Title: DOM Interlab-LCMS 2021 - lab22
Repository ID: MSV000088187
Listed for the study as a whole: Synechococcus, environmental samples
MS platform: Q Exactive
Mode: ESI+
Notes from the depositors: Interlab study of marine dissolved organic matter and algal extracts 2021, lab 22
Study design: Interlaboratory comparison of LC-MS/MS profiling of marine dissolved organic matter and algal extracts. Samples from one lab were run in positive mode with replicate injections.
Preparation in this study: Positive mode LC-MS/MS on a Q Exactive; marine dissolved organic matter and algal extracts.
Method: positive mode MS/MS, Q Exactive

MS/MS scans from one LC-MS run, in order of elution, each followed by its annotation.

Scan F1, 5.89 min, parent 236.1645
- 95.085:1% <C7H11+>
- 96.081:2% <C6H10N+>
- 105.070:1% <C8H9+>
- 114.091:4% <C6H12NO+>
- 152.107:2% <C9H14NO+>
- 190.122:1% <C12H16NO+>
- 204.102:1%
- 208.170:1% <C13H22NO+>
- 218.154:23% <C14H20NO+>
- 236.164:100% <precursor>
Assignment: Ion formula C14H22NO2+; adduct and structure open. (p = 1.00)

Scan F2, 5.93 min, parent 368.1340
- 161.097:12% <C11H13O+>
- 262.107:15% <C14H16NO4+>
- 272.092:12% <C15H14NO4+>
- 290.102:12% <C15H16NO5+>
- 304.119:30% <C16H18NO5+>
- 305.138:12%
- 308.113:13% <C15H18NO6+>
- 318.097:12% <C16H16NO6+>
- 318.181:13%
- 322.130:22% <C16H20NO6+>
- 332.113:12% <C17H18NO6+>
- 333.096:14% <C17H17O7+>
- 333.133:14%
- 336.108:33% <C16H18NO7+>
- 336.126:14%
- 350.123:52% <C17H20NO7+>
- 350.160:23%
- 368.133:100% <precursor>
Assignment: Best ion formula, uncertain: C17H22NO8+. (p = 0.80)

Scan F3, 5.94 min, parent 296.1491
- 176.107:9% <C11H14NO+>
- 204.102:21% <C12H14NO2+>
- 215.055:9%
- 218.081:8% <C12H12NO3+>
- 218.117:9% <C13H16NO2+>
- 222.148:11% <C13H20NO2+>
- 232.097:17% <C13H14NO3+>
- 236.092:8% <C12H14NO4+>
- 236.128:17% <C13H18NO3+>
- 236.164:10%
- 250.107:11% <C13H16NO4+>
- 250.129:11%
- 250.144:8% <C14H20NO3+>
- 264.086:9%
- 264.123:70% <C14H18NO4+>
- 278.102:18%
- 278.138:26% <C15H20NO4+>
- 296.149:100% <precursor>
Assignment: C15H22NO5+; most likely C15H21NO5 as [M+H]+. No structure assigned. (p = 0.88)
